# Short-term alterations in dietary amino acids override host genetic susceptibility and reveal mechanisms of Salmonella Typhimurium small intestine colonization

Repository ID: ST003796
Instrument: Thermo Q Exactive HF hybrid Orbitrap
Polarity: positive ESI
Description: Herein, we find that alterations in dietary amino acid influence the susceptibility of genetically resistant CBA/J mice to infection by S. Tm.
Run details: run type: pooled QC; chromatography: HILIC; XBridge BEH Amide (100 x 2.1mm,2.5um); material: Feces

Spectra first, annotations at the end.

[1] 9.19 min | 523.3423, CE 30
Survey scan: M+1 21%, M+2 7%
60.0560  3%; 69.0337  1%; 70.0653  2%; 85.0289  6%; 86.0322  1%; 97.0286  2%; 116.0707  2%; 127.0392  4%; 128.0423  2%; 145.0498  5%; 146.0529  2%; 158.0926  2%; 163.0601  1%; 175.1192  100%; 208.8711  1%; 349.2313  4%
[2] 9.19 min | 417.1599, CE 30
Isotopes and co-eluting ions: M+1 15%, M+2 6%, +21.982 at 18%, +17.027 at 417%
57.0338  32% (C3H5O+); 61.0287  44% (C2H5O2+); 69.0335  3%; 70.0654  8%; 73.0285  17% (C3H5O2+); 75.0442  33% (C3H7O2+); 84.0445  2%; 85.0290  79% (C4H5O2+); 86.0969  2%; 91.0394  93% (C3H7O3+); 93.0550  98% (C3H9O3+); 97.0287  35% (C5H5O2+); 99.0443  4%; 103.0392  5% (C4H7O3+); 115.0387  5% (C5H7O3+); 127.0390  37% (C6H7O3+); 129.1018  2%; 145.0497  72% (C6H9O4+); 163.0602  100% (C6H11O5+); 164.0567  6%; 189.9839  2%; 211.1911  2%; 255.1078  12% (C9H19O8+); 379.1280  2%
[3] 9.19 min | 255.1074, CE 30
57.0339  51% (C3H5O+); 57.0701  6% (C4H9+); 61.0287  55% (C2H5O2+); 70.0651  8%; 73.0285  27% (C3H5O2+); 75.0443  41% (C3H7O2+); 84.0809  6%; 85.0289  82% (C4H5O2+); 91.0393  100% (C3H7O3+); 93.0550  77% (C3H9O3+); 97.0289  34% (C5H5O2+); 112.0880  5%; 117.1194  6%; 127.0392  27% (C6H7O3+); 145.0499  37% (C6H9O4+); 156.0774  5%; 163.0603  33% (C6H11O5+ loss of C3H8O3); 208.8593  13%
[4] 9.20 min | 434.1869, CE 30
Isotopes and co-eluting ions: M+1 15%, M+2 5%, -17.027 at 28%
57.0338  18% (C3H5O+); 58.9397  3%; 60.0448  3%; 61.0288  24% (C2H5O2+); 73.0284  9% (C3H5O2+); 73.9659  2%; 75.0442  25% (C3H7O2+); 85.0289  52% (C4H5O2+); 91.0394  62% (C3H7O3+); 93.0550  77% (C3H9O3+); 97.0287  26% (C5H5O2+); 99.0440  4%; 103.0389  4%; 105.0662  2%; 115.0389  4%; 127.0389  28% (C6H7O3+); 145.0497  52% (C6H9O4+); 163.0603  100% (C6H11O5+); 210.9084  5%; 252.9467  3%; 255.1078  37% (C9H19O8+); 349.9055  3%
[5] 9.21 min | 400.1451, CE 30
69.0336  10% (C4H5O+); 70.0652  10% (C4H8N+); 72.0445  17% (C3H6NO+); 76.0395  90% (C2H6NO2+); 84.0810  3%; 85.0289  60% (C4H5O2+); 88.0396  15% (C3H6NO2+); 97.0287  32% (C5H5O2+); 99.0447  3%; 108.0439  3%; 109.0287  6% (C6H5O2+); 111.0442  3%; 118.0499  67% (C4H8NO3+); 127.0391  16% (C6H7O3+); 129.0551  4%; 138.0553  7% (C7H8NO2+); 142.0499  7% (C6H8NO3+); 145.0496  20% (C6H9O4+); 154.0504  7% (C7H8NO3+); 156.0654  7% (C7H10NO3+); 163.0598  3%; 174.0770  4%; 184.0609  6% (C8H10NO4+); 202.0712  76% (C8H12NO5+); 220.0818  75% (C8H14NO6+); 238.0922  100% (C8H16NO7+); 382.1353  4% (C14H24NO11+ loss of H2O); 400.1457  15% (C14H26NO12+ precursor)
[6] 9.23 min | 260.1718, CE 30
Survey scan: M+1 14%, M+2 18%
65.0402  1%; 70.0652  28% (C4H8N+); 71.0602  1% (C3H7N2+); 84.0811  3% (C5H10N+); 88.0874  12% (C3H10N3+); 97.0283  1%; 97.0764  1%; 112.0870  2% (C5H10N3+); 114.0662  2% (C4H8N3O+); 115.0862  3% (C5H11N2O+); 116.0703  1%; 128.0707  1%; 129.1023  1%; 147.1129  1%; 156.0657  2% (C7H10NO3+); 172.1089  4% (C7H14N3O2+ loss of C3H8N2O); 173.0924  9% (C7H13N2O3+ loss of C3H9N3); 190.1196  1%; 198.0874  5%; 203.1509  1%; 211.0189  1%; 212.0558  1%; 215.1142  11% (C8H15N4O3+ loss of C2H7N); 232.1180  1%; 242.1025  2%; 243.1465  5%; 251.1493  2%; 260.1718  100% (C10H22N5O3+ precursor)
[7] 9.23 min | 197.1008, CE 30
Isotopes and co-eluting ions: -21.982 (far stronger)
82.0380  4%; 86.0850  4%; 137.0689  38% (C5H10N2NaO+ loss of CH4N2O); 138.0529  50% (C5H9NNaO2+ loss of CH5N3); 162.0637  11%; 179.0905  100% (C6H12N4NaO+ loss of H2O); 180.0745  34% (C6H11N3NaO2+ loss of NH3); 197.1018  37% (C6H14N4NaO2+ precursor)
[8] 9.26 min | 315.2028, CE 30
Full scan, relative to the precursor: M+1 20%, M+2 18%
56.0498  1%; 70.0652  47% (C4H8N+ pyrrolinium (proline/pyrrolidine immonium)); 72.0809  2%; 74.0790  1%; 84.0813  49% (C5H10N+); 86.0969  2%; 101.1074  5% (C5H13N2+); 116.0705  2% (C5H10NO2+); 129.0655  1%; 129.1024  15% (C6H13N2O+); 130.0862  5% (C6H12NO2+); 141.1022  10% (C7H13N2O+); 147.1129  16% (C6H15N2O2+); 165.1406  2%; 169.0969  6% (C8H13N2O2+); 187.1080  46% (C8H15N2O3+); 200.1399  2%; 209.1277  3% (C11H17N2O2+); 210.9544  2%; 218.1498  7%; 226.1551  11% (C11H20N3O2+ loss of C3H7NO2); 244.1655  8% (C11H22N3O3+ loss of C3H5NO); 260.1789  2%; 262.1549  2%; 279.1816  2% (C14H23N4O2+ loss of 2 H2O); 297.1922  8% (C14H25N4O3+ loss of H2O); 298.1763  4% (C14H24N3O4+ loss of NH3); 315.2030  100% (C14H27N4O4+ precursor)
[9] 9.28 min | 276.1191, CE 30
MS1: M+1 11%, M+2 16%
84.0449  42% (C4H6NO+); 84.0814  2%; 101.0711  10% (C4H9N2O+); 102.0552  4% (C4H8NO2+); 130.0500  100% (C5H8NO3+); 147.0765  86% (C5H11N2O3+); 168.0659  5% (C8H10NO3+); 195.0759  2% (C9H11N2O3+ loss of CH7NO3); 196.0605  2% (C9H10NO4+ loss of CH8N2O2); 213.0871  4% (C9H13N2O4+ loss of CH5NO2); 241.0819  3% (C10H13N2O5+ loss of H2O + NH3); 242.0665  2%; 259.0935  4% (C10H15N2O6+ loss of NH3); 276.1186  21% (C10H18N3O6+ precursor)
[10] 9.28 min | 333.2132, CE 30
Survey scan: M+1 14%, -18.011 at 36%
60.0446  2% (C2H6NO+); 72.0808  12% (C4H10N+); 84.0449  4% (C4H6NO+); 84.0812  27% (C5H10N+); 87.0558  4% (C3H7N2O+); 101.0711  3% (C4H9N2O+); 101.1076  2%; 114.0912  4% (C6H12NO+); 129.1022  27% (C6H13N2O+); 130.0499  5% (C5H8NO3+); 130.0863  26% (C6H12NO2+); 141.0660  1%; 142.0496  1%; 147.0766  12% (C5H11N2O3+); 147.1129  41% (C6H15N2O2+); 159.0779  3%; 159.1129  48% (C7H15N2O2+); 183.1499  1%; 186.0868  3% (C7H12N3O3+); 187.0718  4% (C7H11N2O4+); 187.1078  6% (C8H15N2O3+); 204.0979  1%; 216.1349  1%; 228.1711  2% (C11H22N3O2+); 234.1451  1%; 246.1811  3% (C11H24N3O3+ loss of C3H5NO2); 315.2027  1%; 333.2134  100% (C14H29N4O5+ precursor)
[11] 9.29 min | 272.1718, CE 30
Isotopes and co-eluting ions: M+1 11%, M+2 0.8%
60.0559  8%; 70.0652  37% (C4H8N+); 72.0808  1%; 84.0813  15% (C5H10N+); 86.0970  2% (C5H12N+); 98.0604  2% (C5H8NO+); 112.0869  7% (C5H10N3+); 115.0868  2% (C5H11N2O+); 116.0706  12% (C5H10NO2+); 129.1386  1%; 130.0977  1%; 140.0823  1%; 157.1084  3% (C6H13N4O+); 158.0927  4% (C6H12N3O2+); 175.1192  19% (C6H15N4O2+ loss of C5H7NO); 183.1494  1%; 185.1652  1%; 194.1296  1%; 195.1134  2% (C10H15N2O2+ loss of CH7N3O); 196.0977  1%; 213.1235  9% (C10H17N2O3+ loss of CH5N3); 228.2075  1%; 238.1198  1%; 254.1610  4% (C11H20N5O2+ loss of H2O); 255.1452  8% (C11H19N4O3+ loss of NH3); 272.1721  100% (C11H22N5O3+ precursor)
[12] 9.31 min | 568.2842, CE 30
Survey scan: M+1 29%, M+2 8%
70.0653  12% (C4H8N+); 83.0607  3%; 86.0969  10% (C5H12N+); 110.0713  73% (C5H8N3+); 120.0805  4% (C8H10N+); 183.1127  3% (C9H15N2O2+); 187.0714  2%; 200.1396  8% (C9H18N3O2+); 204.0981  5% (C7H14N3O4+); 207.0878  18% (C9H11N4O2+); 211.1552  3% (C10H19N4O+); 224.1156  3%; 228.1344  5% (C10H18N3O3+); 234.0986  3% (C10H12N5O2+); 235.0832  13% (C10H11N4O3+); 252.0811  3%; 252.1093  50% (C10H14N5O3+); 319.1866  2%; 347.1824  14%; 348.1665  2%; 365.1937  18% (C16H25N6O4+); 405.1861  2%; 422.2132  8% (C15H30N6O8+•); 431.2244  4% (C17H31N6O7+); 550.2692  4%; 551.2573  9% (C23H35N8O8+ loss of NH3); 559.7983  3%; 568.2850  100% (C23H38N9O8+ precursor)
[13] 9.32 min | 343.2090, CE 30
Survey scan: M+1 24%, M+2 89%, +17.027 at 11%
60.0559  3%; 70.0652  20% (C4H8N+); 72.0808  7% (C4H10N+); 84.0815  4% (C5H10N+); 112.0870  3% (C5H10N3+); 114.1023  2% (C5H12N3+); 115.0866  3% (C5H11N2O+); 116.0705  10% (C5H10NO2+); 129.1024  2% (C6H13N2O+); 140.0824  3% (C6H10N3O+); 141.0662  2% (C6H9N2O2+); 141.1030  3% (C7H13N2O+); 158.0929  6% (C6H12N3O2+); 169.0611  3% (C7H9N2O3+); 169.0974  2% (C8H13N2O2+); 171.1497  2% (C9H19N2O+); 175.1192  17% (C6H15N4O2+); 185.1037  2% (C7H13N4O2+); 211.1192  16% (C9H15N4O2+); 228.1462  4% (C9H18N5O2+); 240.2318  6%; 246.1562  11% (C9H20N5O3+ loss of C5H7NO); 255.1451  5% (C11H19N4O3+ loss of C3H8N2O); 272.1730  2%; 307.1227  2%; 307.1884  2% (C14H23N6O2+ loss of 2 H2O); 326.1845  3%; 343.2103  100% (C14H27N6O4+ precursor)
[14] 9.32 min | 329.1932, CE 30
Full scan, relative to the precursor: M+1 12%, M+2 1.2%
60.0559  4%; 70.0652  19% (C4H8N+); 72.0808  1% (C4H10N+); 100.0508  1%; 110.0711  1% (C5H8N3+); 112.0867  2% (C5H10N3+); 114.1027  3% (C5H12N3+); 115.0865  1% (C5H11N2O+); 116.0707  4% (C5H10NO2+); 127.0867  14% (C6H11N2O+); 130.0974  2% (C5H12N3O+); 140.0821  2% (C6H10N3O+); 152.0817  2%; 155.0815  4% (C7H11N2O2+); 158.0925  4% (C6H12N3O2+); 175.1192  20% (C6H15N4O2+); 215.1138  4%; 216.1238  1%; 250.1665  1%; 255.1451  3% (C11H19N4O3+ loss of C2H6N2O); 276.1461  1%; 293.1719  1% (C13H21N6O2+ loss of 2 H2O); 294.1568  1%; 295.1396  1%; 311.1333  1%; 311.1832  2% (C13H23N6O3+ loss of H2O); 312.1662  5% (C13H22N5O4+ loss of NH3); 329.1932  100% (C13H25N6O4+ precursor)
[15] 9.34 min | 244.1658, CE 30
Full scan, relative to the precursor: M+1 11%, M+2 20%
70.0652  7% (C4H8N+); 84.0813  100% (C5H10N+); 101.1075  14% (C5H13N2+); 116.0706  8% (C5H10NO2+); 129.1023  15% (C6H13N2O+); 130.0866  3% (C6H12NO2+); 147.1130  10% (C6H15N2O2+ loss of C5H7NO); 209.1286  5% (C11H17N2O2+ loss of H2O + NH3); 226.1555  9% (C11H20N3O2+ loss of H2O); 226.1797  1%; 227.1392  9% (C11H19N2O3+ loss of NH3); 244.1657  59% (C11H22N3O3+ precursor)
[16] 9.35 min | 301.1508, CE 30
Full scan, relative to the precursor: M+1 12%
56.0500  2%; 69.0700  1%; 70.0291  1%; 70.0652  2%; 84.0451  1%; 84.0813  49% (C5H10N+); 85.0653  1%; 86.0969  1%; 99.0556  7% (C4H7N2O+); 101.1074  3% (C5H13N2+); 112.0755  1%; 127.0503  13% (C5H7N2O2+); 127.0870  1%; 129.1024  17% (C6H13N2O+); 130.0861  2% (C6H12NO2+); 147.1133  1%; 151.0870  3% (C8H11N2O+); 155.0453  1%; 172.0715  2%; 204.1351  1%; 209.9243  1%; 237.1357  1%; 238.1185  4% (C11H16N3O3+ loss of CH5NO2); 265.1296  6% (C12H17N4O3+ loss of 2 H2O); 283.1400  6% (C12H19N4O4+ loss of H2O); 283.1753  1%; 284.1234  3%; 301.1509  100% (C12H21N4O5+ precursor)
[17] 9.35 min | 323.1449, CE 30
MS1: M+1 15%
84.0811  2% (C5H10N+); 122.0716  3%; 123.0555  2% (C6H7N2O+); 123.0791  8%; 137.0711  6% (C7H9N2O+); 141.0480  2%; 151.0855  1%; 156.0592  1%; 161.0710  1%; 167.0820  3% (C8H11N2O2+); 177.0662  1%; 179.0820  3% (C9H11N2O2+); 185.0381  2%; 191.0822  2% (C10H11N2O2+); 197.0925  8% (C9H13N2O3+); 202.0646  31%; 209.0920  2% (C10H13N2O3+); 213.0869  2% (C9H13N2O4+); 215.1029  38% (C9H15N2O4+); 227.1028  2% (C10H15N2O4+ loss of C2H8O4); 233.0927  1%; 241.1192  1%; 245.1135  8% (C10H17N2O5+ loss of C2H6O3); 251.1016  2%; 269.1120  3%; 287.1248  3% (C12H19N2O6+ loss of 2 H2O); 305.1346  18% (C12H21N2O7+ loss of H2O); 323.1459  100% (C12H23N2O8+ precursor)
[18] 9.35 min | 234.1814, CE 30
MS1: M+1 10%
72.0808  95% (C4H10N+); 73.0284  12% (C3H5O2+); 84.0811  1%; 118.0501  2%; 146.0813  72% (C6H12NO3+ loss of C4H12N2); 163.1081  14% (C6H15N2O3+ loss of C4H9N); 188.0919  7%; 210.0573  1%; 216.0863  2%; 216.1229  1%; 217.1303  1%; 217.1548  51% (C10H21N2O3+ loss of NH3); 217.1793  1%; 234.1813  100% (C10H24N3O3+ precursor)
[19] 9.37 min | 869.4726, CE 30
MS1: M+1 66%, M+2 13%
70.0652  39% (C4H8N+); 81.0341  4% (C5H5O+); 84.0814  7% (C5H10N+); 86.0971  4% (C5H12N+); 129.1025  4% (C6H13N2O+); 130.0868  3% (C6H12NO2+); 136.0621  16% (C5H6N5+); 141.1028  3% (C7H13N2O+); 147.1130  7% (C6H15N2O2+); 169.0976  6% (C8H13N2O2+); 183.1494  17% (C10H19N2O+); 203.1028  11% (C8H15N2O4+); 211.1432  11% (C9H17N5O+•); 216.0896  3%; 226.1553  3% (C11H20N3O2+); 231.0978  16% (C9H15N2O5+); 244.1661  19% (C11H22N3O3+); 296.1613  3%; 302.1359  5%; 325.1871  12% (C15H25N4O4+); 326.1366  3% (C15H16N7O2+); 332.0768  3% (C16H14NO7+); 341.1840  4% (C16H21N8O+); 358.2082  5%; 568.3447  6%; 626.3174  7% (C31H48NO12+); 639.3848  6%; 869.4737  100% (C38H65N10O13+ precursor)
[20] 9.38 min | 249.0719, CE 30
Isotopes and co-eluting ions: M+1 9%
70.0288  65% (C3H4NO+); 70.0651  6% (C4H8N+); 74.0237  45% (C2H4NO2+); 84.0810  5% (C5H10N+); 86.0967  3%; 88.0397  54% (C3H6NO2+); 96.1227  1%; 110.0707  3%; 116.0342  23% (C4H6NO3+); 130.0499  2% (C5H8NO3+); 131.0115  1%; 134.0449  100% (C4H8NO4+); 158.0450  7% (C6H8NO4+ loss of C2H5NO3); 159.0425  2%; 185.0561  10% (C7H9N2O4+ loss of CH2O2 + H2O); 203.0663  38% (C7H11N2O5+ loss of CH2O2); 208.7901  3%; 213.0513  2%; 231.0615  12% (C8H11N2O6+ loss of H2O); 249.0719  64% (C8H13N2O7+ precursor)
[21] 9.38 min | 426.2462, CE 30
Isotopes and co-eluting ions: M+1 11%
70.0652  21% (C4H8N+); 72.0810  1% (C4H10N+); 84.0813  5% (C5H10N+); 85.0844  1%; 86.0964  2% (C5H12N+); 98.0604  3% (C5H8NO+); 110.0715  5% (C5H8N3+); 112.0869  10% (C5H10N3+); 126.0553  3% (C6H8NO2+); 127.0870  4% (C6H11N2O+); 129.1027  2% (C6H13N2O+); 140.0824  2% (C6H10N3O+); 155.0809  3% (C7H11N2O2+); 156.0769  2% (C6H10N3O2+); 157.1086  6% (C6H13N4O+); 167.1186  2% (C9H15N2O+); 173.0922  10% (C7H13N2O3+); 175.1195  2% (C6H15N4O2+); 194.1305  1%; 195.1138  2% (C10H15N2O2+); 209.1406  4% (C10H17N4O+); 210.7819  1%; 237.1358  3%; 270.1174  1%; 270.1457  10% (C12H20N3O4+); 408.2373  4%; 409.2189  4% (C18H29N6O5+ loss of NH3); 426.2472  100% (C18H32N7O5+ precursor)
[22] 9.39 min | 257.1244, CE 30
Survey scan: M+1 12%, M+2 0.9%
83.0609  2%; 93.0449  1%; 110.0713  100% (C5H8N3+); 138.0665  3%; 156.0770  9% (C6H10N3O2+); 166.0977  2%; 195.0882  2%; 211.1197  1%; 223.1450  2%; 239.1141  31% (C10H15N4O3+ loss of H2O); 257.1246  29% (C10H17N4O4+ precursor)

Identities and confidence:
1 (523.3423): Unassigned.
2 (417.1599): C15H29O13+; most likely C15H28O13 as [M+H]+. No structure assigned. Estimated probability 0.98.
3 (255.1074): Composition C9H19O8+; not identified further. Estimated probability 1.00. Possibly an in-source product of 4.
4 (434.1869): C15H32NO13+; most likely C15H28O13 as [M+NH4]+. No structure assigned.
Candidates for C15H28O13 [M+NH4]+, with the chance of each: 0.09 OCC(O)COC1OC(COC2OC(CO)C(O)C(O)C2O)C(O)C(O)C1O; 0.05 OCC1OC(OCC(O)COC2OC(CO)C(O)C(O)C2O)C(O)C(O)C1O; 0.04 2-(D-glucopyranosyloxy)-3-hydroxypropyl D-galactopyranoside, OCC(COC1OC(CO)C(O)C(O)C1O)OC1OC(CO)C(O)C(O)C1O; 0.82 not listed
5 (400.1451): C14H26NO12+; most likely C14H25NO12 as [M+H]+. No structure assigned.
6 (260.1718): C10H22N5O3+; most likely C10H21N5O3 as [M+H]+. No structure assigned.
Candidates for C10H21N5O3 [M+H]+, with the chance of each: 0.22 CN(C)C(=N)NCCCC(N)C(=O)NCC(=O)O (in silico); 0.78 not listed
7 (197.1008): [M+Na]+ of Arginine (C6H14N4O2); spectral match. O=C(O)C(N)CCCNC(=N)N
8 (315.2028): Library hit: alanylprolyllysine; C14H26N4O4; [M+H]+; CC(N)C(=O)N1CCCC1C(=O)NC(CCCCN)C(=O)O.
9 (276.1191): Neutral formula C10H17N3O6 ([M+H]+); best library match gamma-Glutamylglutamine, SMILES N=C(O)CCC(N=C(O)CCC(N)C(=O)O)C(=O)O. Alternative with the same formula: Glu-Gln (NC(=O)CCC(NC(=O)C(N)CCC(=O)O)C(=O)O).
10 (333.2132): C14H29N4O5+; most likely C14H28N4O5 as [M+H]+. No structure assigned.
Candidates for C14H28N4O5 [M+H]+, with the chance of each: 0.45 serylvalyllysine, CC(C)C(NC(=O)C(N)CO)C(=O)NC(CCCCN)C(=O)O; 0.55 not listed
11 (272.1718): C11H22N5O3+; most likely C11H21N5O3 as [M+H]+. No structure assigned.
Candidates for C11H21N5O3 [M+H]+, with the chance of each: 0.40 NC(N)=NCCCC(N)C(=O)N1CCCC1C(=O)O; 0.07 Prolylarginine, N=C(N)NCCCC(NC(=O)C1CCCN1)C(=O)O; 0.53 not listed
12 (568.2842): C23H38N9O8+; most likely C23H37N9O8 as [M+H]+. No structure assigned. Estimated probability 1.00.
13 (343.2090): C14H27N6O4+; most likely C14H26N6O4 as [M+H]+. No structure assigned.
Candidates for C14H26N6O4 [M+H]+, with the chance of each: 0.44 Ala-Arg-Pro, CC(N)C(=O)NC(CCCN=C(N)N)C(=O)N1CCCC1C(=O)O; 0.56 not listed
14 (329.1932): Level 3: related to the [M+H]+ ion of a known compound, CCC(C)C(N)C(=O)N1CCCC1C(=O)NC(CCCN=C(N)N)C(=O)O, with -C4H8 (-56.0626 Da). (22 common, 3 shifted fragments) Likely C13H24N6O4, observed as [M+H]+. Treat the relationship as a lead only.
15 (244.1658): Tentative: Lysylproline (C11H21N3O3, [M+H]+), NCCCCC(N)C(=O)N1CCCC1C(=O)O, or a close isomer. Co-elutes with 19, which gives this ion as a fragment: possibly formed in the source.
16 (301.1508): C12H21N4O5+; most likely C12H20N4O5 as [M+H]+. No structure assigned. Estimated probability 0.82.
17 (323.1449): C12H23N2O8+; most likely C12H22N2O8 as [M+H]+. No structure assigned.
18 (234.1814): C10H24N3O3+; most likely C10H23N3O3 as [M+H]+. No structure assigned. Estimated probability 0.99.
Candidates for C10H23N3O3 [M+H]+, with the chance of each: 0.17 NCCCCNCCCNC(=O)C(O)CO (in silico); 0.05 NCCCNCCCCNC(=O)C(O)CO (in silico); 0.78 not listed
19 (869.4726): C38H65N10O13+; most likely C38H64N10O13 as [M+H]+. No structure assigned.
Candidates for C38H64N10O13 [M+H]+, with the chance of each: 0.35 CC(C)CC(NC(=O)C1CCCN1C(=O)C(C)NC(=O)C(CCC(=O)O)NC(=O)C(N)C(C)O)C(=O)NC(CC(N)=O)C(=O)N1CCCC1C(=O)NC(CCCCN)C(=O)O; 0.03 CCC(C)C(NC(=O)C1CCCN1C(=O)C(C)NC(=O)C(CCC(=O)O)NC(=O)C(N)C(C)O)C(=O)NC(CC(N)=O)C(=O)N1CCCC1C(=O)NC(CCCCN)C(=O)O (in silico); 0.62 not listed
20 (249.0719): [M+H]+ of C8H12N2O7. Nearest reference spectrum Aspartyl-Aspartate, NC(CC(=O)O)C(=O)NC(CC(=O)O)C(=O)O; the fit is partial, so an isomer is as likely.
21 (426.2462): C18H32N7O5+; most likely C18H31N7O5 as [M+H]+. No structure assigned.
22 (257.1244): C10H17N4O4+; most likely C10H16N4O4 as [M+H]+. No structure assigned. Likely class: Carboxylic acids and derivatives. Estimated probability 0.97.
Candidates for C10H16N4O4 [M+H]+, with the chance of each: 0.42 Histidylthreonine, CC(O)C(NC(=O)C(N)Cc1c[nH]cn1)C(=O)O; 0.07 Thr-His, CC(O)C(N)C(=O)NC(Cc1cnc[nH]1)C(=O)O; 0.51 not listed
